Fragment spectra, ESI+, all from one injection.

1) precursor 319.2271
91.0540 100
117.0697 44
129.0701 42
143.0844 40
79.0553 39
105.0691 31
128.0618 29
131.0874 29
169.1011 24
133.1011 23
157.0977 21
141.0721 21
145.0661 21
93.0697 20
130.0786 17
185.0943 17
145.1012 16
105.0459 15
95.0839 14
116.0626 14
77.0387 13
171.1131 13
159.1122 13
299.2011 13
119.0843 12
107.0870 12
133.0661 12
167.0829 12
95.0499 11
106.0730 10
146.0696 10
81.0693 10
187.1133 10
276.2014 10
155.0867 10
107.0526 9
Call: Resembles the [M+H-H2O]+ spectrum of 13,14-dihydro-15-keto Prostaglandin D1 (CCCCCC(=O)CCC1C(=O)CC(O)C1CCCCCCC(=O)O, m/z 337.2373); the precursor differs by -H2O. That gives C20H31O3+. The scaffold is a hypothesis. Observed at 173 s.
Fragment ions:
77.0387 C6H5+
79.0553 C6H7+
81.0693 C6H9+
91.0540 C7H7+
93.0697 C7H9+
95.0499 C6H7O+
105.0691 C8H9+
116.0626 C9H8+•
117.0697 C9H9+
128.0618 C10H8+•
129.0701 C10H9+
130.0786 C10H10+•
133.1011 C10H13+
143.0844 C11H11+
145.1012 C11H13+
169.1011 C13H13+

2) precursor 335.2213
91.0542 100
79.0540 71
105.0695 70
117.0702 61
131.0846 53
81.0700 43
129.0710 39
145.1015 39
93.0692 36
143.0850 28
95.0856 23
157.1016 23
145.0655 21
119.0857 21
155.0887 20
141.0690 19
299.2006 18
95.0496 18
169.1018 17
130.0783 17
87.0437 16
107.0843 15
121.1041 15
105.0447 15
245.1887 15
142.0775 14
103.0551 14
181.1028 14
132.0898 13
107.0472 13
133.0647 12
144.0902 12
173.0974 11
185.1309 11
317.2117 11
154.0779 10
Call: Composition C20H31O4+; not identified further. Observed at 174 s.
Fragment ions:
79.0540 C6H7+
81.0700 C6H9+
87.0437 C4H7O2+
91.0542 C7H7+
93.0692 C7H9+
95.0496 C6H7O+
95.0856 C7H11+
103.0551 C8H7+
105.0695 C8H9+
107.0843 C8H11+
117.0702 C9H9+
119.0857 C9H11+
129.0710 C10H9+
130.0783 C10H10+•
131.0846 C10H11+
133.0647 C9H9O+
141.0690 C11H9+
142.0775 C11H10+•
143.0850 C11H11+
145.0655 C10H9O+
145.1015 C11H13+
154.0779 C12H10+•
157.1016 C12H13+
169.1018 C13H13+
245.1887 C17H25O+
299.2006 C20H27O2+
317.2117 C20H29O3+

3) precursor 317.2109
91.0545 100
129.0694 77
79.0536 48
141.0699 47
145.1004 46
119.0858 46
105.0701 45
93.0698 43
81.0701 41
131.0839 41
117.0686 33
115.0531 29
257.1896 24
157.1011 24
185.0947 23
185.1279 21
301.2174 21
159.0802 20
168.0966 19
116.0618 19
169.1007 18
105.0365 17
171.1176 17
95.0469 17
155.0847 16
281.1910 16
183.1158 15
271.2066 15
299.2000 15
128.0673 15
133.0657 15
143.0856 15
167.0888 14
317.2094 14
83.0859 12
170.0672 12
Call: Composition C20H29O3+; not identified further. Observed at 174 s.
Fragment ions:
79.0536 C6H7+
81.0701 C6H9+
83.0859 C6H11+
91.0545 C7H7+
93.0698 C7H9+
105.0701 C8H9+
115.0531 C9H7+
116.0618 C9H8+•
119.0858 C9H11+
129.0694 C10H9+
133.0657 C9H9O+
141.0699 C11H9+
143.0856 C11H11+
145.1004 C11H13+
155.0847 C12H11+
157.1011 C12H13+
159.0802 C11H11O+
169.1007 C13H13+
171.1176 C13H15+
183.1158 C14H15+
185.0947 C13H13O+
257.1896 C18H25O+
271.2066 C19H27O+
281.1910 C20H25O+
299.2000 C20H27O2+
317.2094 precursor

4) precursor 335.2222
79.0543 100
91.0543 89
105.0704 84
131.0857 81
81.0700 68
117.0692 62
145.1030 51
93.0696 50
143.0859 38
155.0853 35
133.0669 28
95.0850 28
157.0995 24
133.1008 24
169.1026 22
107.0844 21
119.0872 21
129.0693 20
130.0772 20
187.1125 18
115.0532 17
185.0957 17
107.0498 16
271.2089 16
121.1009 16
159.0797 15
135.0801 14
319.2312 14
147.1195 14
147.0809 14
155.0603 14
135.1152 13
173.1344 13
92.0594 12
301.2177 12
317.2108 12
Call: Composition C20H31O4+; not identified further. Observed at 175 s.
Fragment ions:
79.0543 C6H7+
81.0700 C6H9+
91.0543 C7H7+
93.0696 C7H9+
95.0850 C7H11+
105.0704 C8H9+
107.0498 C7H7O+
107.0844 C8H11+
115.0532 C9H7+
117.0692 C9H9+
121.1009 C9H13+
129.0693 C10H9+
130.0772 C10H10+•
131.0857 C10H11+
133.1008 C10H13+
135.0801 C9H11O+
143.0859 C11H11+
147.0809 C10H11O+
155.0853 C12H11+
159.0797 C11H11O+
187.1125 C13H15O+
317.2108 C20H29O3+

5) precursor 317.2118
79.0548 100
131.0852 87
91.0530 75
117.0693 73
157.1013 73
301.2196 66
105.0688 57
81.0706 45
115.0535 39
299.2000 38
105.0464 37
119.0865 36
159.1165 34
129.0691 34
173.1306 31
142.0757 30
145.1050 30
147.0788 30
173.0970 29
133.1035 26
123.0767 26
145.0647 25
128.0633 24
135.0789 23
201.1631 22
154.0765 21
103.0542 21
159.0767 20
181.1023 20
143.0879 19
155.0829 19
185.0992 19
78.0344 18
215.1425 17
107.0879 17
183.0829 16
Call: Composition C20H29O3+; not identified further. Observed at 175 s.
Fragment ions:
79.0548 C6H7+
81.0706 C6H9+
91.0530 C7H7+
103.0542 C8H7+
105.0688 C8H9+
115.0535 C9H7+
117.0693 C9H9+
119.0865 C9H11+
129.0691 C10H9+
131.0852 C10H11+
145.0647 C10H9O+
154.0765 C12H10+•
157.1013 C12H13+
159.1165 C12H15+
173.0970 C12H13O+
201.1631 C15H21+
215.1425 C15H19O+
299.2000 C20H27O2+

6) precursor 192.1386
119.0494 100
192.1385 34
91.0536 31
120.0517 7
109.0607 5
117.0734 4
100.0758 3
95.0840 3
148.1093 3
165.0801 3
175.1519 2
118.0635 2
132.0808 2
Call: Composition C12H18NO+; not identified further. Class: Benzene and substituted derivatives. Observed at 180 s.
Fragment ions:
91.0536 C7H7+
119.0494 C8H7O+
192.1385 precursor

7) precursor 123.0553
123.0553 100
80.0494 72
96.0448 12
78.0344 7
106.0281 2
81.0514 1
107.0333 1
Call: Composition C6H7N2O+; not identified further. Class: Pyridines and derivatives. Observed at 184 s.
Fragment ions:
78.0344 C5H4N+
80.0494 C5H6N+
96.0448 C5H6NO+
123.0553 precursor

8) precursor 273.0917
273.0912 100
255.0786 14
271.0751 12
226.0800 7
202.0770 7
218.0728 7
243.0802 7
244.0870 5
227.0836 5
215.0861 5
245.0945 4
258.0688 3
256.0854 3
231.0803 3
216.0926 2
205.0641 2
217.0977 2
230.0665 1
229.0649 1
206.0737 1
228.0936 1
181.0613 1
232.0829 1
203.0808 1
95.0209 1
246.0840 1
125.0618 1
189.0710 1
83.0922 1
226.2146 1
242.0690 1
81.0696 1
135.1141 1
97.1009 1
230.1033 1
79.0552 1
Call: Composition C19H13O2+; not identified further. Observed at 185 s.
Fragment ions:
189.0710 C15H9+
202.0770 C16H10+•
205.0641 C15H9O+
215.0861 C17H11+
216.0926 C17H12+•
218.0728 C16H10O+•
229.0649 C17H9O+
231.0803 C17H11O+
243.0802 C18H11O+
244.0870 C18H12O+•
245.0945 C18H13O+
255.0786 C19H11O+
258.0688 C18H10O2+•
273.0912 precursor

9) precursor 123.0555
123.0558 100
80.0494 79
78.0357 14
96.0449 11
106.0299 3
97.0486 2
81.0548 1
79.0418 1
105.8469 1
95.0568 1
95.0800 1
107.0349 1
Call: [M+H]+ of C6H6N2O: Nicotinamide, NC(=O)c1cccnc1. Class: Pyridines and derivatives. Observed at 186 s.
Structure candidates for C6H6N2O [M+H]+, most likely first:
0.90 Nicotinamide, NC(=O)c1cccnc1
0.10 other
Fragment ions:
80.0494 C5H6N+
96.0449 C5H6NO+
123.0558 precursor

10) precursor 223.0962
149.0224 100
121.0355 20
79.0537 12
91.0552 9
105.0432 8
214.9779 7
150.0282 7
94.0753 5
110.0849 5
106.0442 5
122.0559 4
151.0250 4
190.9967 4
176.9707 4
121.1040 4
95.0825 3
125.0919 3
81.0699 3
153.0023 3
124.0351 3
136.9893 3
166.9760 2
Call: Ion C12H15O4+, likely [M+H]+ of C12H14O4; structure open. Observed at 189 s.
Structure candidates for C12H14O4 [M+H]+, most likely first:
0.23 Diethyl phthalate, CCOC(=O)c1ccccc1C(=O)OCC
0.05 Monobutyl phthalate, CCCCOC(=O)c1ccccc1C(=O)O
0.72 other
Fragment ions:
79.0537 C6H7+
91.0552 C7H7+
149.0224 C8H5O3+

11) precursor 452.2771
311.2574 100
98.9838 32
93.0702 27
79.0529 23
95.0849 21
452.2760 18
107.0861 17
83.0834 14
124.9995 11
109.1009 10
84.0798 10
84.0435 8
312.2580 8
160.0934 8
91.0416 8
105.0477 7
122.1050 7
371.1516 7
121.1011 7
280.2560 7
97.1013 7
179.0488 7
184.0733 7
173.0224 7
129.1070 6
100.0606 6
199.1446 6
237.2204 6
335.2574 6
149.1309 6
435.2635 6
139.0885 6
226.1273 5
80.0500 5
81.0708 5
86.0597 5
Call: Composition C21H43NO7P+; not identified further. Observed at 200 s.
Fragment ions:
80.0500 C5H6N+
81.0708 C6H9+
84.0435 C4H6NO+
84.0798 C5H10N+
86.0597 C4H8NO+
93.0702 C7H9+
95.0849 C7H11+
97.1013 C7H13+
98.9838 H4O4P+
107.0861 C8H11+
109.1009 C8H13+
121.1011 C9H13+
124.9995 C2H6O4P+
179.0488 C13H7O+
184.0733 C5H15NO4P+
237.2204 C16H29O+
311.2574 C19H35O3+
452.2760 precursor

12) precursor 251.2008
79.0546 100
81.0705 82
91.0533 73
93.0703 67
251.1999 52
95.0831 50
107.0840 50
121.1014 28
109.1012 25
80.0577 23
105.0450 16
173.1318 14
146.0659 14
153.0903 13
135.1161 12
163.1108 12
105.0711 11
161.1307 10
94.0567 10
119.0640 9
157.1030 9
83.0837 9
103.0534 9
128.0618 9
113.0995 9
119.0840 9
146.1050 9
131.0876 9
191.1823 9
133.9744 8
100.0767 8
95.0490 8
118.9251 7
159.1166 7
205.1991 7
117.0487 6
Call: Composition C16H27O2+; not identified further. Observed at 201 s.
Fragment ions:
79.0546 C6H7+
81.0705 C6H9+
91.0533 C7H7+
93.0703 C7H9+
95.0490 C6H7O+
103.0534 C8H7+
109.1012 C8H13+
121.1014 C9H13+
135.1161 C10H15+
153.0903 C9H13O2+
163.1108 C11H15O+
173.1318 C13H17+
251.1999 precursor

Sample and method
Source: Mus musculus
Mass spectrometer: maXis
Dataset: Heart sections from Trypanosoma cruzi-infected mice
